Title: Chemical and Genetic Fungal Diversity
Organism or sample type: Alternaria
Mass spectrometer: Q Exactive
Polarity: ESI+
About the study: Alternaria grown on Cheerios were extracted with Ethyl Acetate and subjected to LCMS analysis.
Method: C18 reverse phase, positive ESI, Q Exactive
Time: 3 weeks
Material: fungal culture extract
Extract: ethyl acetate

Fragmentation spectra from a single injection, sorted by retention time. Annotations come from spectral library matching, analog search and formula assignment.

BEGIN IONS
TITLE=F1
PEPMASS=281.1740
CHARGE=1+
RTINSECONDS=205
281.175 100 C16H25O4+ precursor
107.085 74 C8H11+
263.163 62 C16H23O3+
109.101 55 C8H13+
161.132 38 C12H17+
153.091 34 C9H13O2+
83.085 34 C6H11+
135.080 33 C9H11O+
133.101 33 C10H13+
139.075 32 C8H11O2+
245.153 30 C16H21O2+
258.091 29
119.085 28 C9H11+
93.070 26 C7H9+
81.070 24 C6H9+
175.148 23 C13H19+
221.153 22 C14H21O2+
105.070 22 C8H9+
236.127 22
237.148 22 C14H21O3+
69.070 21 C5H9+
95.085 20 C7H11+
111.080 20 C7H11O+
121.101 19
165.091 18 C10H13O2+
147.116 17 C11H15+
217.158 17 C15H21O+
203.143 17 C14H19O+
END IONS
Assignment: Precursor ion composition C16H25O4+; no structure assigned.

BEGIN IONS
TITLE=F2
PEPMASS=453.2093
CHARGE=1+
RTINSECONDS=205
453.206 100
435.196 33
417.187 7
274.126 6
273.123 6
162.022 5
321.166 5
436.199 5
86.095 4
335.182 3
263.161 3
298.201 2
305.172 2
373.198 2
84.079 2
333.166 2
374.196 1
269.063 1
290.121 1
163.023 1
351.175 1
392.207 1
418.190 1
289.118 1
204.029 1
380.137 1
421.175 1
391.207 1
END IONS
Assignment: Unknown.

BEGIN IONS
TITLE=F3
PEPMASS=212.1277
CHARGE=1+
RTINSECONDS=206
212.128 100 C11H18NO3+ precursor
180.102 39 C10H14NO2+
153.091 34 C9H13O2+
156.065 26 C7H10NO3+
185.117 17 C10H17O3+
129.054 15 C6H9O3+
140.034 10 C6H6NO3+
57.070 10 C4H9+
124.039 8 C6H6NO2+
109.028 8 C6H5O2+
138.091 7 C8H12NO+
170.081 7 C8H12NO3+
152.107 5 C9H14NO+
195.101 5 C11H15O3+
149.096 5 C10H13O+
128.070 5 C6H10NO2+
170.117 4 C9H16NO2+
155.057 4 C7H9NO3+•
194.081 4
151.111 3 C10H15O+
167.106 3 C10H15O2+
114.055 3 C5H8NO2+
194.117 3 C11H16NO2+
171.101 3 C9H15O3+
181.105 3
177.091 2 C11H13O2+
111.044 2 C6H7O2+
111.080 2 C7H11O+
END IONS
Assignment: Likely formula C11H17NO3 ([M+H]+, ion C11H18NO3+). (p = 0.92)

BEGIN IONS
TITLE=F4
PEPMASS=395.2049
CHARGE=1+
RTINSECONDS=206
359.184 100 C21H27O5+
109.101 94 C8H13+
377.196 77 C21H29O6+
145.101 73 C11H13+
125.096 67 C8H13O+
341.174 66 C21H25O4+
107.085 61 C8H11+
395.206 60 C21H31O7+ precursor
173.096 53 C12H13O+
95.049 52 C6H7O+
143.106 49 C8H15O2+
71.049 49 C4H7O+
133.101 47 C10H13+
123.044 46 C7H7O2+
95.085 46 C7H11+
85.028 44 C4H5O2+
377.154 44
121.101 44
127.112 44 C8H15O+
81.070 43 C6H9+
119.085 40 C9H11+
161.096 39 C11H13O+
187.148 38 C14H19+
93.070 35 C7H9+
131.085 33 C10H11+
241.120 33
157.101 33 C12H13+
273.112 32
END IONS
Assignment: Likely formula C21H30O7 ([M+H]+, ion C21H31O7+). (p = 0.84)

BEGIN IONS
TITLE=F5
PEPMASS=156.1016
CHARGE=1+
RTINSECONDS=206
128.107 100 C7H14NO+
156.102 54 C8H14NO2+ precursor
86.096 21 C5H12N+
69.070 19 C5H9+
83.085 19 C6H11+
95.085 11
58.065 10
139.075 10 C8H11O2+
111.080 9 C7H11O+
98.984 9
97.065 9 C6H9O+
67.054 6 C5H7+
55.054 5 C4H7+
95.049 5
93.070 5 C7H9+
129.110 4
85.101 4 C6H13+
109.101 4
97.028 4
129.054 4
97.101 3
81.070 3
55.018 3 C3H3O+
142.077 3
57.070 3 C4H9+
114.055 3
121.065 3
84.081 3
END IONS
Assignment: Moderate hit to Bemegride, CCC1(C)CC(=O)NC(=O)C1; C8H13NO2 as [M+H]+. The formula is firmer than the structure.

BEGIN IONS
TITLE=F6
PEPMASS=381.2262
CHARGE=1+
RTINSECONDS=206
109.101 100 C8H13+
197.080 99 C10H13O4+
327.195 86 C21H27O3+
123.044 74 C7H7O2+
345.205 74 C21H29O4+
363.217 62 C21H31O5+
145.101 61 C11H13+
179.070 53 C10H11O3+
143.106 51 C8H15O2+
349.125 51
147.116 49 C11H15+
141.054 48 C7H9O3+
187.148 48 C14H19+
125.096 45 C8H13O+
205.158 45 C14H21O+
107.085 45 C8H11+
95.049 37 C6H7O+
81.070 31 C6H9+
309.184 31 C21H25O2+
121.101 30
71.049 29 C4H7O+
127.111 29 C8H15O+
177.091 28 C11H13O2+
221.115 28
259.132 27
241.122 26
133.101 25 C10H13+
119.085 25 C9H11+
END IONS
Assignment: The ion is C21H33O6+. (p = 1.00)

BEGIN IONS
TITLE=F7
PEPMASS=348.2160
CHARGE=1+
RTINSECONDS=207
348.216 100 C20H30NO4+ precursor
161.120 10 C11H15N+•
154.049 6 C7H8NO3+
210.112 5 C11H16NO3+
329.211 4
109.101 3 C8H13+
202.158 3 C14H20N+
330.210 3
71.049 2 C4H7O+
187.148 2 C14H19+
174.127 2 C12H16N+
123.044 2 C7H7O2+
221.117 2 C13H17O3+
145.101 2 C11H13+
206.117 2 C12H16NO2+
292.154 2 C16H22NO4+
302.210 2 C19H28NO2+
119.085 2 C9H11+
133.101 2 C10H13+
135.104 2 C9H13N+•
151.073 2
160.111 2 C11H14N+
81.070 2 C6H9+
107.085 2 C8H11+
146.095 2 C10H12N+
147.117 2 C11H15+
121.101 2
141.054 2 C7H9O3+
END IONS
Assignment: The ion is C20H30NO4+. (p = 1.00)

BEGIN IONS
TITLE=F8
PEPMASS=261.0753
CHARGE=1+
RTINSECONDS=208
217.085 100 C13H13O3+
261.075 75 C14H13O5+ precursor
233.080 34 C13H13O4+
243.064 31 C14H11O4+
215.070 21 C13H11O3+
187.075 14 C12H11O2+
199.075 7 C13H11O2+
218.089 7
189.090 7 C12H13O2+
205.085 3
234.084 3
159.080 3
244.068 3
147.080 2
175.075 2
171.080 2
184.051 2
174.067 2
219.064 2
243.135 2
177.054 2
177.090 1
216.073 1
161.095 1
END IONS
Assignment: Likely formula C14H12O5 ([M+H]+, ion C14H13O5+). (p = 0.90).
Structure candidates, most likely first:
- 1-deoxyrubralactone, COc1cc(O)c2c(=O)oc3c(c2c1)C(C)CC3=O as [M+H]+ 0.19
- Alternarienonic acid, COc1cc(O)c(C(=O)O)c(C2=C(C)CC(O)C2=O)c1 as [M+H-H2O]+ 0.07
- something else 0.74

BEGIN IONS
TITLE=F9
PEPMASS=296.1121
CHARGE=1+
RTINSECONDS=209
250.107 100 C13H16NO4+
278.102 39 C14H16NO5+
86.096 37 C5H12N+
193.013 22 C9H5O5+
211.023 18 C9H7O6+
208.096 12 C11H14NO3+
251.110 9
296.113 9 C14H18NO6+ precursor
166.086 8 C9H12NO2+
141.054 7 C7H9O3+
69.070 7 C5H9+
210.039 5 C9H8NO5+
137.023 4 C7H5O3+
165.018 4 C8H5O4+
279.105 4
193.085 3
194.044 3
222.112 3
191.106 3
279.158 2
164.070 2
194.081 2
179.070 2
140.034 2
180.102 2
261.147 2
233.153 2
221.068 2
END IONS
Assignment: The ion is C14H18NO6+. (p = 1.00)

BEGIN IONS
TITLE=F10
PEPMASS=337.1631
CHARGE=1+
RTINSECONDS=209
337.162 100 C18H25O6+ precursor
319.153 51 C18H23O5+
301.143 44 C18H21O4+
179.106 35 C11H15O2+
161.096 28 C11H13O+
283.132 25 C18H19O3+
255.137 23 C17H19O2+
123.044 16 C7H7O2+
273.148 10 C17H21O3+
237.127 10 C17H17O+
154.049 10
139.073 10
167.106 10 C10H15O2+
265.122 9 C18H17O2+
259.132 9 C16H19O3+
119.085 7 C9H11+
211.112 7 C15H15O+
191.106 7 C12H15O2+
210.112 7
241.122 7 C16H17O2+
99.044 6 C5H7O2+
320.156 6
133.101 6 C10H13+
229.122 6 C15H17O2+
141.054 5 C7H9O3+
173.096 5 C12H13O+
149.096 5 C10H13O+
302.146 5
END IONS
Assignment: Best ion formula, uncertain: C18H25O6+. (p = 0.56)

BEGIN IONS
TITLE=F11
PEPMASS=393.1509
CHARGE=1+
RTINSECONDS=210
393.151 100 C18H26NaO8+ precursor
375.140 40 C18H24NaO7+
347.146 5 C17H24NaO6+
376.144 5
273.109 4 C14H18NaO4+
357.130 3
109.101 2 C8H13+
331.150 2 C17H24NaO5+
149.023 2 C8H5O3+
376.085 2
85.029 2
145.101 1
375.178 1
107.085 1
357.169 1
334.072 1
305.135 1
161.096 1
234.123 1
347.185 1
133.101 1
95.050 1
81.071 1
125.096 1
95.085 1
261.073 1
125.021 1
343.190 1
END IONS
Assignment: Likely formula C18H26O8 ([M+Na]+, ion C18H26NaO8+). (p = 0.97)

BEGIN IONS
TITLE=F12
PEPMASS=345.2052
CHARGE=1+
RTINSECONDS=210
345.206 100 C21H29O4+ precursor
327.194 87 C21H27O3+
187.148 84 C14H19+
145.101 70 C11H13+
109.101 54 C8H13+
309.184 40 C21H25O2+
147.116 34 C11H15+
107.085 33 C8H11+
81.070 29 C6H9+
159.117 27 C12H15+
119.085 26 C9H11+
123.044 25 C7H7O2+
287.163 25 C18H23O3+
201.163 25 C15H21+
95.049 23 C6H7O+
229.158 22 C16H21O+
259.132 22 C16H19O3+
175.075 22 C11H11O2+
205.158 20 C14H21O+
95.085 20 C7H11+
185.132 20 C14H17+
125.096 19 C8H13O+
201.090 19 C13H13O2+
141.054 18 C7H9O3+
157.101 18 C12H13+
102.091 18
133.101 17 C10H13+
299.200 16 C20H27O2+
END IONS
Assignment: The ion is C21H29O4+. (p = 1.00)

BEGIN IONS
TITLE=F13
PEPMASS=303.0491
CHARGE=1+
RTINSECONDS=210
231.065 100 C13H11O4+
303.049 65 C15H11O7+ precursor
257.044 32 C14H9O5+
275.054 11 C14H11O6+
203.070 8 C12H11O3+
259.059 8 C14H11O5+
232.068 7
113.059 5
258.069 3
213.127 3
262.104 2
285.148 2
159.116 2
239.081 2
258.044 1
217.122 1
201.054 1
136.075 1
247.059 1
145.101 1
260.126 1
267.137 1
161.096 1
END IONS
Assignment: The ion is C15H11O7+. (p = 1.00)

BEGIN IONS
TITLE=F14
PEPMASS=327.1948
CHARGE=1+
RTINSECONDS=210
327.195 100 C21H27O3+ precursor
187.148 55 C14H19+
145.101 42 C11H13+
309.184 26 C21H25O2+
95.049 21 C6H7O+
123.044 18 C7H7O2+
107.085 15 C8H11+
109.101 12 C8H13+
241.122 12 C16H17O2+
199.148 11 C15H19+
281.189 11 C20H25O+
81.070 10 C6H9+
159.117 10 C12H15+
157.101 10 C12H13+
141.054 10 C7H9O3+
131.085 10 C10H11+
185.132 9 C14H17+
253.122 9 C17H17O2+
186.140 8 C14H18+•
291.175 8 C21H23O+
95.085 7 C7H11+
201.090 7 C13H13O2+
271.132 7 C17H19O3+
225.127 7 C16H17O+
207.117 6 C16H15+
211.112 6 C15H15O+
119.085 6 C9H11+
143.085 6 C11H11+
END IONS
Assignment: The ion is C21H27O3+. (p = 1.00) Possibly an in-source product of F12.

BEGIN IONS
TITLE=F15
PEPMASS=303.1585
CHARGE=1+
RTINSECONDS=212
213.127 100 C15H17O+
231.065 80 C13H11O4+
303.159 30 C18H23O4+ precursor
257.044 28
231.137 27 C15H19O2+
195.116 21 C15H15+
185.132 15 C14H17+
285.148 15 C18H21O3+
143.085 13 C11H11+
159.080 13 C11H11O+
201.127 11 C14H17O+
171.080 10 C12H11O+
159.116 10 C12H15+
157.101 9 C12H13+
214.130 9
232.068 9
73.028 8 C3H5O2+
171.116 7 C13H15+
113.059 7 C6H9O2+
275.054 7
203.070 6 C12H11O3+
157.064 6 C11H9O+
259.059 6
180.093 6
145.101 5 C11H13+
198.104 5
187.111 5 C13H15O+
258.069 5
END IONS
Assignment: The ion is C18H23O4+. (p = 0.97)

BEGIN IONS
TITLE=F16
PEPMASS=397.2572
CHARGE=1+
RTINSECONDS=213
109.101 100 C8H13+
123.044 99 C7H7O2+
315.195 89 C20H27O3+
379.248 76 C22H35O5+
361.199 69
153.054 63 C8H9O3+
343.189 58
81.070 58 C6H9+
95.049 49 C6H7O+
329.210 47 C21H29O3+
127.111 47 C8H15O+
95.085 40 C7H11+
201.090 39 C13H13O2+
119.085 38 C9H11+
139.039 37 C7H7O3+
333.206 37 C20H29O4+
107.085 36 C8H11+
221.153 35 C14H21O2+
311.200 34 C21H27O2+
361.238 30 C22H33O4+
99.080 27 C6H11O+
219.101 26
325.179 25
85.065 25 C5H9O+
297.184 22 C20H25O2+
133.101 21 C10H13+
145.101 21 C11H13+
173.096 21 C12H13O+
END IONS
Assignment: The ion is C22H37O6+. (p = 0.94)

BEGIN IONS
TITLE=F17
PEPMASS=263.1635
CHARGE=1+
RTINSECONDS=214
141.054 100 C7H9O3+
263.163 39 C16H23O3+ precursor
147.116 34 C11H15+
109.101 17 C8H13+
133.101 16 C10H13+
245.152 16 C16H21O2+
219.065 15
113.059 14 C6H9O2+
69.033 12 C4H5O+
185.132 11 C14H17+
157.101 11 C12H13+
119.085 11 C9H11+
95.049 10 C6H7O+
193.122 9 C12H17O2+
175.111 8 C12H15O+
105.070 8 C8H9+
123.116 8 C9H15+
175.148 8 C13H19+
203.143 8 C14H19O+
121.101 8
81.070 7 C6H9+
203.106 7 C13H15O2+
221.116 7 C13H17O3+
95.085 7 C7H11+
97.028 6 C5H5O2+
167.070 6 C9H11O3+
107.085 6 C8H11+
137.096 6 C9H13O+
END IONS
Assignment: The ion is C16H23O3+. (p = 1.00)

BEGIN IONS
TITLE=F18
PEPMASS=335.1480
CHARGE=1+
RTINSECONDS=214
95.049 100 C6H7O+
221.080 57 C12H13O4+
317.137 30 C18H21O5+
335.147 27 C18H23O6+ precursor
299.127 23 C18H19O4+
177.054 19 C10H9O3+
271.132 16 C17H19O3+
167.033 15 C8H7O4+
173.096 13 C12H13O+
93.070 11 C7H9+
253.122 11 C17H17O2+
99.044 10 C5H7O2+
289.143 10 C17H21O4+
111.044 10 C6H7O2+
175.075 10 C11H11O2+
121.065 10 C8H9O+
139.039 9 C7H7O3+
215.106 9 C14H15O2+
281.117 9 C18H17O3+
187.111 8 C13H15O+
191.106 8 C12H15O2+
239.107 8
223.132 7 C13H19O3+
97.065 7 C6H9O+
203.070 7 C12H11O3+
205.122 7 C13H17O2+
193.086 7 C11H13O3+
211.111 7 C15H15O+
END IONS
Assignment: The ion is C18H23O6+. (p = 1.00)

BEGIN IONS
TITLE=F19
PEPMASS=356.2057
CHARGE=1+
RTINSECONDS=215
213.127 100 C15H17O+
231.137 96 C15H19O2+
250.154 33
185.132 30 C14H17+
195.117 23 C15H15+
216.123 21 C10H18NO4+
143.094 20
182.117 19 C10H16NO2+
303.158 19 C18H23O4+
157.101 16 C12H13+
145.101 15 C11H13+
171.116 14 C13H15+
163.111 14 C11H15O+
143.085 14 C11H11+
159.080 14 C11H11O+
171.080 13 C12H11O+
123.116 13 C9H15+
161.096 12 C11H13O+
147.116 12 C11H15+
203.143 11 C14H19O+
81.070 11 C6H9+
214.130 10
159.116 10 C12H15+
202.107 10 C9H16NO4+
232.141 10
159.065 10 C7H11O4+
321.169 9 C18H25O5+
114.055 9
END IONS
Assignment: The ion is C18H30NO6+. (p = 0.98)

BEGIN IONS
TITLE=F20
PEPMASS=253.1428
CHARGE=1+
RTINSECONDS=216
161.096 100 C11H13O+
119.085 80 C9H11+
179.106 65 C11H15O2+
235.133 61 C14H19O3+
217.122 59 C14H17O2+
175.111 54 C12H15O+
177.127 53 C12H17O+
133.101 46 C10H13+
157.101 42 C12H13+
171.116 37 C13H15+
145.101 37 C11H13+
189.127 34 C13H17O+
159.116 31 C12H15+
235.169 26
147.116 20 C11H15+
105.070 19 C8H9+
253.145 19 C14H21O4+ precursor
199.111 19 C14H15O+
143.085 16 C11H11+
99.044 15 C5H7O2+
205.122 14 C13H17O2+
107.085 13 C8H11+
193.122 13 C12H17O2+
81.070 13 C6H9+
93.070 13 C7H9+
211.095 12 C11H15O4+
217.155 11
95.085 10 C7H11+
END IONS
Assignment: Likely formula C14H20O4 ([M+H]+, ion C14H21O4+). (p = 0.75)

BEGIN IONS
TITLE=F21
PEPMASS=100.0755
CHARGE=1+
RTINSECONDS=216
100.075 100 C5H10NO+ precursor
83.049 19 C5H7O+
55.054 19 C4H7+
57.070 18 C4H9+
58.029 2 C2H4NO+
69.033 2 C4H5O+
72.081 1 C4H10N+
82.065 1 C5H8N+
END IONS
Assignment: The ion is C5H10NO+. (p = 1.00)

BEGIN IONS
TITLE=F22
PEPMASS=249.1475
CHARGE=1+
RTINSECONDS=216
231.137 100 C15H19O2+
213.127 71 C15H17O+
249.147 70 C15H21O3+ precursor
201.127 33 C14H17O+
145.064 32 C10H9O+
219.138 22 C14H19O2+
85.065 21 C5H9O+
185.132 20 C14H17+
109.101 20 C8H13+
203.143 19 C14H19O+
141.054 16 C7H9O3+
95.049 15 C6H7O+
145.101 14 C11H13+
189.127 14 C13H17O+
81.070 13 C6H9+
171.116 13 C13H15+
119.085 12 C9H11+
123.044 12 C7H7O2+
173.096 12 C12H13O+
95.085 11 C7H11+
107.085 10 C8H11+
67.054 10 C5H7+
121.065 10 C8H9O+
123.080 10 C8H11O+
105.070 10 C8H9+
121.101 9
133.101 9 C10H13+
147.080 9 C10H11O+
END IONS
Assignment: The ion is C15H21O3+. (p = 1.00)
